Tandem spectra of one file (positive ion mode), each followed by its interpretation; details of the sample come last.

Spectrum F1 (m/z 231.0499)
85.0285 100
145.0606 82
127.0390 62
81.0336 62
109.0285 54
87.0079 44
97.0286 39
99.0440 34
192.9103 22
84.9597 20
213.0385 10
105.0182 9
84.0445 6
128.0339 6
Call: Ion formula C9H11O7+; adduct and structure open. (p = 0.99). Observed at 0.6 min.
Peak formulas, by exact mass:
- 213.0385 = C9H9O6+ (loss of H2O)
- 127.0390 = C6H7O3+ (loss of C3H4O4)
- 109.0285 = C6H5O2+ (loss of C3H6O5)
- 105.0182 = C3H5O4+ (loss of C6H6O3)
- 99.0440 = C5H7O2+ (loss of C4H4O5)
- 97.0286 = C5H5O2+ (loss of C4H6O5)
- 87.0079 = C3H3O3+ (loss of C6H8O4)
- 85.0285 = C4H5O2+ (loss of C5H6O5)
- 81.0336 = C5H5O+ (loss of C4H6O6)

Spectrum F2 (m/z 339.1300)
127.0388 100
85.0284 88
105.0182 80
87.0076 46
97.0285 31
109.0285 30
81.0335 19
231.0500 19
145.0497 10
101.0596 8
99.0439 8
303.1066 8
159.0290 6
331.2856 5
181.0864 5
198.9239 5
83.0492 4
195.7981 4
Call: Likely formula C13H22O10 ([M+H]+, ion C13H23O10+). (p = 0.99). Observed at 0.8 min.
Peak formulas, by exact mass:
- 303.1066 = C13H19O8+ (loss of 2 H2O)
- 181.0864 = C10H13O3+ (loss of C3H10O7)
- 159.0290 = C6H7O5+ (loss of C7H16O5)
- 145.0497 = C6H9O4+ (loss of C7H14O6)
- 127.0388 = C6H7O3+
- 109.0285 = C6H5O2+
- 105.0182 = C3H5O4+
- 101.0596 = C5H9O2+
- 99.0439 = C5H7O2+
- 97.0285 = C5H5O2+
- 87.0076 = C3H3O3+
- 85.0284 = C4H5O2+
- 83.0492 = C5H7O+
- 81.0335 = C5H5O+

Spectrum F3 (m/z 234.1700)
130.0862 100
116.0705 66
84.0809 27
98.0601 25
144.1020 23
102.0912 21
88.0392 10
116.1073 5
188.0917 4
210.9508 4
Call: Likely formula C11H23NO4 ([M+H]+, ion C11H24NO4+). Class: Carboxylic acids and derivatives. (p = 0.91). Observed at 0.8 min.
Peak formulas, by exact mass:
- 144.1020 = C7H14NO2+ (loss of C4H10O2)
- 130.0862 = C6H12NO2+ (loss of C5H12O2)
- 116.1073 = C6H14NO+ (loss of C5H10O3)
- 116.0705 = C5H10NO2+ (loss of C6H14O2)
- 102.0912 = C5H12NO+ (loss of C6H12O3)
- 98.0601 = C5H8NO+ (loss of C6H16O3)
- 88.0392 = C3H6NO2+ (loss of C8H18O2)
- 84.0809 = C5H10N+ (loss of C6H14O4)

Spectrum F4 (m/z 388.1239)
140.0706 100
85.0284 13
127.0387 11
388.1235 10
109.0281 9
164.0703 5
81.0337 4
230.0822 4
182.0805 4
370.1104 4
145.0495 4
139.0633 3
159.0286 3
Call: Ion formula C16H22NO10+; adduct and structure open. (p = 0.99). Observed at 0.9 min.
Peak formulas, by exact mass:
- 388.1235 = precursor
- 164.0703 = C9H10NO2+
- 140.0706 = C7H10NO2+
- 127.0387 = C6H7O3+
- 109.0281 = C6H5O2+
- 85.0284 = C4H5O2+

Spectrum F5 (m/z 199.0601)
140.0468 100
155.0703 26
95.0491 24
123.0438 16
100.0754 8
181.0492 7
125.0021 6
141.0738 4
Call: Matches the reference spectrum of Syringic acid. Formula C9H10O5, ion [M+H]+, structure COc1cc(C(=O)O)cc(OC)c1O. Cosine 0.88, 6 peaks. Observed at 1.5 min.
Peak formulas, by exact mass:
- 181.0492 = C9H9O4+ (loss of H2O)
- 155.0703 = C8H11O3+ (loss of CO2)
- 140.0468 = C7H8O3+•
- 123.0438 = C7H7O2+ (loss of C2H4O3)
- 95.0491 = C6H7O+ (loss of C3H4O4)

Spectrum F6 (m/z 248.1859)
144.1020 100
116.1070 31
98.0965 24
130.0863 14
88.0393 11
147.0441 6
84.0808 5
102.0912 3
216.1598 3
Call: Likely formula C12H25NO4 ([M+H]+, ion C12H26NO4+). Class: Carboxylic acids and derivatives. (p = 0.97). Observed at 1.7 min.
Peak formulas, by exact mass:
- 144.1020 = C7H14NO2+ (loss of C5H12O2)
- 130.0863 = C6H12NO2+ (loss of C6H14O2)
- 116.1070 = C6H14NO+ (loss of C6H12O3)
- 98.0965 = C6H12N+ (loss of C6H14O4)
- 88.0393 = C3H6NO2+ (loss of C9H20O2)
- 84.0808 = C5H10N+ (loss of C7H16O4)

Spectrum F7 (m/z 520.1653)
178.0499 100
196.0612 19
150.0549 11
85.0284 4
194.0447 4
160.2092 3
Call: Ion formula C21H30NO14+; adduct and structure open. (p = 1.00). Observed at 1.8 min.
Peak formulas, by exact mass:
- 196.0612 = C9H10NO4+
- 178.0499 = C9H8NO3+
- 150.0549 = C8H8NO2+

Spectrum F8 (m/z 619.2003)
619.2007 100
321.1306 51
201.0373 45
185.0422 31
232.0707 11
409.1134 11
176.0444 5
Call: Likely formula C28H36O14 ([M+Na]+, ion C28H36NaO14+). (p = 0.96). Observed at 2.6 min.
Possible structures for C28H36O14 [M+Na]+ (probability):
- COc1cc(C=CCO)cc(OC)c1OC(CO)C(=O)c1cc(OC)c(OC2OC(CO)C(O)C(O)C2O)c(OC)c1 (in silico) 12%
- none of these 88%
Peak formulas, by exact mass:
- 619.2007 = precursor
- 409.1134 = C19H21O10+
- 321.1306 = C15H22NaO6+
- 232.0707 = C11H13NaO4+•
- 201.0373 = C6H10NaO6+
- 185.0422 = C6H10NaO5+
- 176.0444 = C8H9NaO3+•

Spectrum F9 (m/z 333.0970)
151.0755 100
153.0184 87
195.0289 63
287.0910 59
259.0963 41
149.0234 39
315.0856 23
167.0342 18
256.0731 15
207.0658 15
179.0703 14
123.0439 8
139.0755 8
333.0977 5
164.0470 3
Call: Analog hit: a known compound | COc1cc(OC)c2c(c1)OC(c1ccc(OC)c(OC)c1)C(=O)C2O | [M+H]+ | delta -28.0313 | -C2H4. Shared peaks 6, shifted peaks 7. So [M+H]+ of C17H16O7. Treat the relationship as a lead only. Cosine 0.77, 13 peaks. Observed at 2.6 min.
Peak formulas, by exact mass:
- 333.0977 = precursor
- 315.0856 = C17H15O6+ (loss of H2O)
- 287.0910 = C16H15O5+ (loss of CH2O2)
- 259.0963 = C15H15O4+ (loss of C2H2O3)
- 256.0731 = C15H12O4+•
- 207.0658 = C11H11O4+ (loss of C6H6O3)
- 195.0289 = C9H7O5+ (loss of C8H10O2)
- 179.0703 = C10H11O3+ (loss of C7H6O4)
- 167.0342 = C8H7O4+ (loss of C9H10O3)
- 153.0184 = C7H5O4+ (loss of C10H12O3)
- 151.0755 = C9H11O2+ (loss of C8H6O5)
- 149.0234 = C8H5O3+ (loss of C9H12O4)
- 139.0755 = C8H11O2+ (loss of C9H6O5)
- 123.0439 = C7H7O2+

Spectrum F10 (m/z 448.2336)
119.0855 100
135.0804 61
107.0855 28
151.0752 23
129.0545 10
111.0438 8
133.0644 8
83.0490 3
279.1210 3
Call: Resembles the [M+NH4]+ spectrum of Eplerenone (COC(=O)C1C=C2CC(=O)CCC2(C)C23OC2CC2(C)C(CCC24CCC(=O)O4)C13, m/z 432.2381); the precursor differs by +O. 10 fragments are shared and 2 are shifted. That gives C24H30O7 ([M+NH4]+). Likely change: an extra oxygen (hydroxylated or oxidized form). Treat the relationship as a lead only. Observed at 3.8 min.
Peak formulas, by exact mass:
- 151.0752 = C9H11O2+
- 135.0804 = C9H11O+
- 133.0644 = C9H9O+
- 129.0545 = C6H9O3+
- 119.0855 = C9H11+
- 111.0438 = C6H7O2+
- 107.0855 = C8H11+
- 83.0490 = C5H7O+

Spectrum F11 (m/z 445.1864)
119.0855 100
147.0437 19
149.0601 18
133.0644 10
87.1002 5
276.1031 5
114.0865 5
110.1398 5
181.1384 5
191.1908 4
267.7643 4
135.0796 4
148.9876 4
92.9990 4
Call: Ion formula C24H29O8+; adduct and structure open. (p = 0.93). Observed at 4.1 min.
Peak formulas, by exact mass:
- 149.0601 = C9H9O2+
- 147.0437 = C9H7O2+
- 135.0796 = C9H11O+
- 133.0644 = C9H9O+
- 119.0855 = C9H11+

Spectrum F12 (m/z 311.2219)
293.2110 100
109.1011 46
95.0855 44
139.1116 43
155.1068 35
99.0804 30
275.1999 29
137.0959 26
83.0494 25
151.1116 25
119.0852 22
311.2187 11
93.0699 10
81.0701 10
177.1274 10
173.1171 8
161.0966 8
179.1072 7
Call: Ion formula C18H31O4+; adduct and structure open. (p = 0.99). Observed at 4.2 min.
Peak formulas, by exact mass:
- 311.2187 = precursor
- 293.2110 = C18H29O3+ (loss of H2O)
- 275.1999 = C18H27O2+ (loss of 2 H2O)
- 179.1072 = C11H15O2+ (loss of C7H16O2)
- 177.1274 = C12H17O+ (loss of C6H14O3)
- 173.1171 = C9H17O3+ (loss of C9H14O)
- 161.0966 = C11H13O+ (loss of C7H18O3)
- 155.1068 = C9H15O2+ (loss of C9H16O2)
- 151.1116 = C10H15O+ (loss of C8H16O3)
- 139.1116 = C9H15O+ (loss of C9H16O3)
- 137.0959 = C9H13O+ (loss of C9H18O3)
- 119.0852 = C9H11+ (loss of C9H20O4)
- 109.1011 = C8H13+
- 99.0804 = C6H11O+
- 95.0855 = C7H11+
- 93.0699 = C7H9+
- 83.0494 = C5H7O+
- 81.0701 = C6H9+

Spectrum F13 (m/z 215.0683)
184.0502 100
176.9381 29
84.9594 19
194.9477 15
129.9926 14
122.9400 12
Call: Ion formula C11H12NaO3+; adduct and structure open. Another ion of the same compound would help confirm this. (p = 0.96). Observed at 4.3 min.
Peak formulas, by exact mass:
- 184.0502 = C10H9NaO2+•

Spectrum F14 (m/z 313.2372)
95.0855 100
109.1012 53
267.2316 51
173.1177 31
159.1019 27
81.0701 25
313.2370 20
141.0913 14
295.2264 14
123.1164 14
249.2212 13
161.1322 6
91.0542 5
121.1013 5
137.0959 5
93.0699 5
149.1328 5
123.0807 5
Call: Ion formula C18H33O4+; adduct and structure open. (p = 1.00). Observed at 4.3 min.
Peak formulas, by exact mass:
- 313.2370 = precursor
- 295.2264 = C18H31O3+ (loss of H2O)
- 267.2316 = C17H31O2+ (loss of CH2O2)
- 249.2212 = C17H29O+ (loss of CH2O2 + H2O)
- 173.1177 = C9H17O3+ (loss of C9H16O)
- 161.1322 = C12H17+ (loss of C6H16O4)
- 159.1019 = C8H15O3+ (loss of C10H18O)
- 149.1328 = C11H17+ (loss of C7H16O4)
- 141.0913 = C8H13O2+ (loss of C10H20O2)
- 137.0959 = C9H13O+ (loss of C9H20O3)
- 123.1164 = C9H15+ (loss of C9H18O4)
- 123.0807 = C8H11O+ (loss of C10H22O3)
- 121.1013 = C9H13+ (loss of C9H20O4)
- 109.1012 = C8H13+
- 95.0855 = C7H11+
- 93.0699 = C7H9+
- 91.0542 = C7H7+
- 81.0701 = C6H9+

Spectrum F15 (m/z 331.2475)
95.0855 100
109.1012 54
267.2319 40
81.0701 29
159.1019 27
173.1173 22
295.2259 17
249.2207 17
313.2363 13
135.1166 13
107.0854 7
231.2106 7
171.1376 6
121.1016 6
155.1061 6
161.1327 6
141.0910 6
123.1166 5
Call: Likely formula C18H34O5 ([M+H]+, ion C18H35O5+). (p = 0.96). Observed at 4.3 min.
Peak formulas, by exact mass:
- 313.2363 = C18H33O4+ (loss of H2O)
- 295.2259 = C18H31O3+ (loss of 2 H2O)
- 267.2319 = C17H31O2+ (loss of CH2O2 + H2O)
- 249.2207 = C17H29O+ (loss of CH6O4)
- 231.2106 = C17H27+ (loss of CH8O5)
- 173.1173 = C9H17O3+ (loss of C9H18O2)
- 171.1376 = C10H19O2+ (loss of C8H16O3)
- 161.1327 = C12H17+ (loss of C6H18O5)
- 159.1019 = C8H15O3+ (loss of C10H20O2)
- 155.1061 = C9H15O2+ (loss of C9H20O3)
- 141.0910 = C8H13O2+ (loss of C10H22O3)
- 135.1166 = C10H15+ (loss of C8H20O5)
- 123.1166 = C9H15+
- 121.1016 = C9H13+
- 109.1012 = C8H13+
- 107.0854 = C8H11+
- 95.0855 = C7H11+
- 81.0701 = C6H9+

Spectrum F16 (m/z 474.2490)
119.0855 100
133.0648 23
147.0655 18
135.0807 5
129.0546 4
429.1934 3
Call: Formula C25H33N5O3 ([M+Na]+), rings plus double bonds: 12. No structure assigned. Observed at 4.3 min.
Peak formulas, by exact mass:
- 135.0807 = C9H11O+
- 133.0648 = C9H9O+
- 129.0546 = C6H9O3+
- 119.0855 = C9H11+

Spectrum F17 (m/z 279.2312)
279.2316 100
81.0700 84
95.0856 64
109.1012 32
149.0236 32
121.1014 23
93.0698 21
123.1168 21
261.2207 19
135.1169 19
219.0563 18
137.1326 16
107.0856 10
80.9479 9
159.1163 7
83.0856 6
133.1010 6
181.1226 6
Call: Ion formula C18H31O2+; adduct and structure open. Class: Fatty Acyls. (p = 1.00). Observed at 4.9 min.
Peak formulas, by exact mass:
- 279.2316 = precursor
- 261.2207 = C18H29O+ (loss of H2O)
- 181.1226 = C11H17O2+ (loss of C7H14)
- 137.1326 = C10H17+ (loss of C8H14O2)
- 135.1169 = C10H15+ (loss of C8H16O2)
- 133.1010 = C10H13+ (loss of C8H18O2)
- 123.1168 = C9H15+ (loss of C9H16O2)
- 121.1014 = C9H13+ (loss of C9H18O2)
- 109.1012 = C8H13+ (loss of C10H18O2)
- 107.0856 = C8H11+ (loss of C10H20O2)
- 95.0856 = C7H11+ (loss of C11H20O2)
- 93.0698 = C7H9+ (loss of C11H22O2)
- 83.0856 = C6H11+ (loss of C12H20O2)
- 81.0700 = C6H9+ (loss of C12H22O2)

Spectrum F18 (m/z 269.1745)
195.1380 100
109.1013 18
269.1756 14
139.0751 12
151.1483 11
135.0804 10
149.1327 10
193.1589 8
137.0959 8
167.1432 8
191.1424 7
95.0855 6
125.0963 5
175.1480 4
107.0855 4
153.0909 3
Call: Likely formula C15H24O4 ([M+H]+, ion C15H25O4+). (p = 0.91). Observed at 4.9 min.
Peak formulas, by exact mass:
- 269.1756 = precursor
- 195.1380 = C12H19O2+ (loss of C3H6O2)
- 193.1589 = C13H21O+ (loss of C2H4O3)
- 191.1424 = C13H19O+ (loss of C2H6O3)
- 175.1480 = C13H19+ (loss of C2H6O4)
- 167.1432 = C11H19O+ (loss of C4H6O3)
- 151.1483 = C11H19+ (loss of C4H6O4)
- 149.1327 = C11H17+ (loss of C4H8O4)
- 139.0751 = C8H11O2+ (loss of C7H14O2)
- 137.0959 = C9H13O+ (loss of C6H12O3)
- 135.0804 = C9H11O+ (loss of C6H14O3)
- 125.0963 = C8H13O+ (loss of C7H12O3)
- 109.1013 = C8H13+ (loss of C7H12O4)
- 107.0855 = C8H11+ (loss of C7H14O4)
- 95.0855 = C7H11+ (loss of C8H14O4)

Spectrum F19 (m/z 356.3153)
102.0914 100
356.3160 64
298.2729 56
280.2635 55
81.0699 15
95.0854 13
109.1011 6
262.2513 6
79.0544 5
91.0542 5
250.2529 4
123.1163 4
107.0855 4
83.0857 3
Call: Best ion formula, uncertain: C21H42NO3+. (p = 0.88). Observed at 5.1 min.
Peak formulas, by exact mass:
- 356.3160 = precursor
- 298.2729 = C18H36NO2+ (loss of C3H6O)
- 280.2635 = C18H34NO+ (loss of C3H8O2)
- 262.2513 = C18H32N+ (loss of C3H10O3)
- 250.2529 = C17H32N+ (loss of C4H10O3)
- 109.1011 = C8H13+
- 102.0914 = C5H12NO+
- 95.0854 = C7H11+
- 91.0542 = C7H7+
- 81.0699 = C6H9+
- 79.0544 = C6H7+

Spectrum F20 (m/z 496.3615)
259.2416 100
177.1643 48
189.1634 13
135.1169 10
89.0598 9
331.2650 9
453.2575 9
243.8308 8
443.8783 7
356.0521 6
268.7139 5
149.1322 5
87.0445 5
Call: Likely formula C28H46O6 ([M+NH4]+, ion C28H50NO6+). Class: Prenol lipids. (p = 0.96). Observed at 5.9 min.
Peak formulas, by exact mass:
- 331.2650 = C22H35O2+ (loss of C6H15NO4)
- 259.2416 = C19H31+
- 189.1634 = C14H21+
- 177.1643 = C13H21+
- 149.1322 = C11H17+
- 135.1169 = C10H15+
- 87.0445 = C4H7O2+

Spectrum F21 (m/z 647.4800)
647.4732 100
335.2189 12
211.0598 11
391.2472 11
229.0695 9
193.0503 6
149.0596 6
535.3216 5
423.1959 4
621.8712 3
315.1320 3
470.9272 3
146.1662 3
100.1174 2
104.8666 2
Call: Not annotated. Observed at 6.4 min.

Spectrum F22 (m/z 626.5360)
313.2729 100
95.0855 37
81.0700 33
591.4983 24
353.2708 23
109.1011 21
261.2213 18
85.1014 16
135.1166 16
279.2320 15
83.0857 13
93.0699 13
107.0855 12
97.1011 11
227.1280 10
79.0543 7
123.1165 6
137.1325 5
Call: Best ion formula, uncertain: C37H72NO6+. Observed at 7.0 min.
Peak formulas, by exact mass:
- 591.4983 = C37H67O5+ (loss of H2O + NH3)
- 353.2708 = C21H37O4+
- 313.2729 = C19H37O3+
- 279.2320 = C18H31O2+
- 261.2213 = C18H29O+
- 227.1280 = C12H19O4+
- 137.1325 = C10H17+
- 135.1166 = C10H15+
- 123.1165 = C9H15+
- 109.1011 = C8H13+
- 107.0855 = C8H11+
- 97.1011 = C7H13+
- 95.0855 = C7H11+
- 93.0699 = C7H9+
- 85.1014 = C6H13+
- 83.0857 = C6H11+
- 81.0700 = C6H9+
- 79.0543 = C6H7+

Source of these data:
Sample origin: Zea mays, Bacillus subtilis
Instrument: Q-Exactive
Study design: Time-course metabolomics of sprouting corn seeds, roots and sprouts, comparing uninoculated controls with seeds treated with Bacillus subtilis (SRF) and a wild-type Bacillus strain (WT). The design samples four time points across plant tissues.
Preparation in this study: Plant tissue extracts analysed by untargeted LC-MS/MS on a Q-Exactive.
Material: root
Time: time point T4
Title: Corn Time Laps II
